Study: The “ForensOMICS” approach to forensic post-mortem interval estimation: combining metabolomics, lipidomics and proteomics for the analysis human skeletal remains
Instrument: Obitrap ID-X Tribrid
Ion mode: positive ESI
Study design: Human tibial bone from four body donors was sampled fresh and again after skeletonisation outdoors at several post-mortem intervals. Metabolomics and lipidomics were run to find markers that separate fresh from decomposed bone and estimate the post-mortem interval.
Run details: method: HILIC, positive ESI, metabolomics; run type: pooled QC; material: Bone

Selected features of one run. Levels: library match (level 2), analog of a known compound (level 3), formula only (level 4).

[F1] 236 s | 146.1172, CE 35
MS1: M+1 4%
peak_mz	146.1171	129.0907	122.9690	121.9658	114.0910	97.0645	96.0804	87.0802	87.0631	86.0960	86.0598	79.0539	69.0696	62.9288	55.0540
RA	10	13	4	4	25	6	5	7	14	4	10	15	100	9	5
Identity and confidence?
Ion formula C7H16NO2+; adduct and structure open.
Peak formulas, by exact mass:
- 146.1171: C7H16NO2+ (precursor)
- 129.0907: C7H13O2+
- 114.0910: C6H12NO+
- 97.0645: C6H9O+
- 96.0804: C6H10N+
- 87.0802: C5H11O+
- 86.0598: C4H8NO+
- 79.0539: C6H7+
- 69.0696: C5H9+
- 55.0540: C4H7+

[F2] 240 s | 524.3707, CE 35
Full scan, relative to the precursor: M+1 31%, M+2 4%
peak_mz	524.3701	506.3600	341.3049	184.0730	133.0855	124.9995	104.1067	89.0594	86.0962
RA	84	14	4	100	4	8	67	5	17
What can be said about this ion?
[M+H]+ of LPC 18:0, C26H54NO7P (rule-based lipid annotation). Branching and the place of the chain on the backbone are not determined.
Peak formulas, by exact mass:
- 524.3701: C26H55NO7P+ (precursor)
- 506.3600: C26H53NO6P+
- 341.3049: C21H41O3+
- 184.0730: C5H15NO4P+
- 124.9995: C2H6O4P+
- 104.1067: C5H14NO+
- 86.0962: C5H12N+

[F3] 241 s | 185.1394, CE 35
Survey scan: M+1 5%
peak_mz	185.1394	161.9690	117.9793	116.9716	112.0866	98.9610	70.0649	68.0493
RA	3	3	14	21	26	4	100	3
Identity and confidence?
Ion formula C8H17N4O+; adduct and structure open.
Peak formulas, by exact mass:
- 185.1394: C8H17N4O+ (precursor)
- 112.0866: C5H10N3+
- 70.0649: C4H8N+

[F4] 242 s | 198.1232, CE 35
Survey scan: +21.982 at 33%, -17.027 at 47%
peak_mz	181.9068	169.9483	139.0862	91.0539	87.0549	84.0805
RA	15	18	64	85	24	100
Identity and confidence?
Ion formula C9H16N3O2+; adduct and structure open.
Peak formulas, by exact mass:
- 139.0862: C7H11N2O+
- 91.0539: C7H7+
- 87.0549: C3H7N2O+
- 84.0805: C5H10N+

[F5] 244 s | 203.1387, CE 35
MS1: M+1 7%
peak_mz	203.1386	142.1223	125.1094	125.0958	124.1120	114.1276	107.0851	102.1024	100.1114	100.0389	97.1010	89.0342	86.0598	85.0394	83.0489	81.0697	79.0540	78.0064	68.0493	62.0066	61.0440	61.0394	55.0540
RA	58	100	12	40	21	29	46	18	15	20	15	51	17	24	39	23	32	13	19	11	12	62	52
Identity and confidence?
Ion C9H19N2O3+, likely [M+H]+ of C9H18N2O3; structure open.
Peak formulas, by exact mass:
- 203.1386: C9H19N2O3+ (precursor)
- 142.1223: C8H16NO+
- 125.0958: C8H13O+
- 124.1120: C8H14N+
- 114.1276: C7H16N+
- 107.0851: C8H11+
- 100.1114: C6H14N+
- 100.0389: C4H6NO2+
- 97.1010: C7H13+
- 89.0342: C2H5N2O2+
- 86.0598: C4H8NO+
- 85.0394: C3H5N2O+
- 83.0489: C5H7O+
- 81.0697: C6H9+
- 79.0540: C6H7+
- 68.0493: C4H6N+
- 55.0540: C4H7+

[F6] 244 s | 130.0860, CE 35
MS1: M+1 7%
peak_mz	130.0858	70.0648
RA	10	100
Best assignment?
Ion formula C6H12NO2+; adduct and structure open.
Structure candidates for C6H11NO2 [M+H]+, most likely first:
- O=C(O)CC1CCCN1 0.21
- Methyl D-prolinate, COC(=O)C1CCCN1 0.05
- something else 0.74
Peak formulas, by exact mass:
- 130.0858: C6H12NO2+ (precursor)
- 70.0648: C4H8N+

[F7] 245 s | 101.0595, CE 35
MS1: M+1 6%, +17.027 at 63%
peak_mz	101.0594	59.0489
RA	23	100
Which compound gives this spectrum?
Ion formula C5H9O2+; adduct and structure open. May be an in-source fragment.
Peak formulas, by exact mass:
- 101.0594: C5H9O2+ (precursor)
- 59.0489: C3H7O+

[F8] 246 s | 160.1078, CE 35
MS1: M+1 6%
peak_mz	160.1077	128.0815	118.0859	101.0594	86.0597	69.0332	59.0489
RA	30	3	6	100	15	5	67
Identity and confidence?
Ion C6H14N3O2+, likely [M+H]+ of C6H13N3O2; structure open. Likely class: Carboxylic acids and derivatives.
Structure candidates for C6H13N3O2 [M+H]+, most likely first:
- Guanidinobutyric acid methyl ester, COC(=O)CCCNC(=N)N 0.49
- something else 0.51
Peak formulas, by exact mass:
- 160.1077: C6H14N3O2+ (precursor)
- 118.0859: C5H12NO2+
- 101.0594: C5H9O2+
- 86.0597: C4H8NO+
- 69.0332: C4H5O+
- 59.0489: C3H7O+

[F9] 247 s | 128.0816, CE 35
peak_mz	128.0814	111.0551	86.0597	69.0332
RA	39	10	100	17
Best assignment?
Ion formula C5H10N3O+; adduct and structure open.
Peak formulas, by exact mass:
- 128.0814: C5H10N3O+ (precursor)
- 111.0551: C5H7N2O+
- 86.0597: C4H8NO+
- 69.0332: C4H5O+

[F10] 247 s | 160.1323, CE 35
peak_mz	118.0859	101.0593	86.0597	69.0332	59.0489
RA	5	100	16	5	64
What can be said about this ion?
Ion formula C8H18NO2+; adduct and structure open. May be an in-source fragment.
Peak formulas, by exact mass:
- 118.0859: C5H12NO2+
- 101.0593: C5H9O2+
- 86.0597: C4H8NO+
- 69.0332: C4H5O+
- 59.0489: C3H7O+

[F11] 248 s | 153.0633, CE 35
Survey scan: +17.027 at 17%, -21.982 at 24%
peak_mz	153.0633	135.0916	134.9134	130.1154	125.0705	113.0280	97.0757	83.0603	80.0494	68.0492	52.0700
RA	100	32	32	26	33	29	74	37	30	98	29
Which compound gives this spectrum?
Ion formula C5H10N2NaO2+; adduct and structure open. Another ion of the same compound would help confirm this.
Peak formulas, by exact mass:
- 153.0633: C5H10N2NaO2+ (precursor)
- 83.0603: C4H7N2+
- 80.0494: C5H6N+
- 68.0492: C4H6N+

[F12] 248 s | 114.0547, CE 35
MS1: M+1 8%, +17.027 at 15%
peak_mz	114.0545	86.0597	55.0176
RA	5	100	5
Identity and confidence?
Ion formula C5H8NO2+; adduct and structure open.
Structure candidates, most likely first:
- 5-aminolevulinic acid, NCC(=O)CCC(=O)O as [M+H-H2O]+ 0.22
- N=C1CCCC(=O)O1 as [M+H]+ (in silico) 0.08
- Glutarimide, O=C1CCCC(=O)N1 as [M+H]+ 0.07
- something else 0.63
Peak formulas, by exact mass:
- 114.0545: C5H8NO2+ (precursor)
- 86.0597: C4H8NO+
- 55.0176: C3H3O+

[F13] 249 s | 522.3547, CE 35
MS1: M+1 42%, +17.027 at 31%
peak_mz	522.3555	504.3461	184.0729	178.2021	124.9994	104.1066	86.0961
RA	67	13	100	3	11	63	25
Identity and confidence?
lysophosphatidylcholine; LPC 18:1; C26H52NO7P; [M+H]+.
Peak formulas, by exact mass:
- 522.3555: C26H53NO7P+ (precursor)
- 184.0729: C5H15NO4P+
- 124.9994: C2H6O4P+
- 104.1066: C5H14NO+
- 86.0961: C5H12N+

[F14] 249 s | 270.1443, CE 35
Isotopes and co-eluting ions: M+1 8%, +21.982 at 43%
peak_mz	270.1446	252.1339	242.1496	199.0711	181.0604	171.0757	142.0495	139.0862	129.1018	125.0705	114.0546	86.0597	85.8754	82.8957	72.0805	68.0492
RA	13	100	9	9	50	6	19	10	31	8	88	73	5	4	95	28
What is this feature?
Ion C12H20N3O4+, likely [M+H]+ of C12H19N3O4; structure open. Likely class: Carboxylic acids and derivatives.
Peak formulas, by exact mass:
- 270.1446: C12H20N3O4+ (precursor)
- 252.1339: C12H18N3O3+
- 242.1496: C11H20N3O3+
- 199.0711: C8H11N2O4+
- 181.0604: C8H9N2O3+
- 171.0757: C7H11N2O3+
- 142.0495: C6H8NO3+
- 139.0862: C7H11N2O+
- 129.1018: C6H13N2O+
- 125.0705: C6H9N2O+
- 114.0546: C5H8NO2+
- 86.0597: C4H8NO+
- 72.0805: C4H10N+
- 68.0492: C4H6N+

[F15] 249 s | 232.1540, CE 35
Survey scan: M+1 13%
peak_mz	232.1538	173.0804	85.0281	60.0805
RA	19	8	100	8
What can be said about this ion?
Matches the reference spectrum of CAR 4:0: C11H22NO4, ion [M]+.
Peak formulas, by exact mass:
- 232.1538: C11H22NO4+ (precursor)
- 173.0804: C8H13O4+
- 85.0281: C4H5O2+
- 60.0805: C3H10N+

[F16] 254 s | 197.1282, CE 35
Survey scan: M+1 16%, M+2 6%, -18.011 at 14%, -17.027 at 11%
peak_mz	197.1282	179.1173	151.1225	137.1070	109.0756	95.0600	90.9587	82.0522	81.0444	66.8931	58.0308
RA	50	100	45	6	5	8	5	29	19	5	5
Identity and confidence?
Ion formula C10H17N2O2+; adduct and structure open. Likely class: Fatty Acyls.
Peak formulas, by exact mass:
- 197.1282: C10H17N2O2+ (precursor)
- 179.1173: C10H15N2O+
- 151.1225: C9H15N2+
- 137.1070: C8H13N2+
- 109.0756: C6H9N2+
- 95.0600: C5H7N2+
- 81.0444: C4H5N2+

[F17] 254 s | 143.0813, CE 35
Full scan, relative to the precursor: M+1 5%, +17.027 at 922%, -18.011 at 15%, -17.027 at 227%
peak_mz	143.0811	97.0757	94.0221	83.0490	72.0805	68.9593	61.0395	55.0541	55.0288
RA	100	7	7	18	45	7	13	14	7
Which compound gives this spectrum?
Ion formula C6H11N2O2+; adduct and structure open.
Peak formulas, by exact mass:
- 143.0811: C6H11N2O2+ (precursor)
- 97.0757: C5H9N2+
- 83.0490: C5H7O+
- 72.0805: C4H10N+
- 55.0541: C4H7+
- 55.0288: C2H3N2+

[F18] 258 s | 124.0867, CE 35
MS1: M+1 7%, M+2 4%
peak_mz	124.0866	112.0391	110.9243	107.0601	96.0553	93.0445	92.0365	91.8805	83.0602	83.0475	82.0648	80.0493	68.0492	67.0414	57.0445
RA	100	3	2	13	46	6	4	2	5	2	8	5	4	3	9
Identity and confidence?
Ion formula C6H10N3+; adduct and structure open.
Peak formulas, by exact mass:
- 124.0866: C6H10N3+ (precursor)
- 107.0601: C6H7N2+
- 96.0553: C4H6N3+
- 93.0445: C5H5N2+
- 83.0602: C4H7N2+
- 82.0648: C5H8N+
- 80.0493: C5H6N+
- 68.0492: C4H6N+
- 57.0445: C2H5N2+
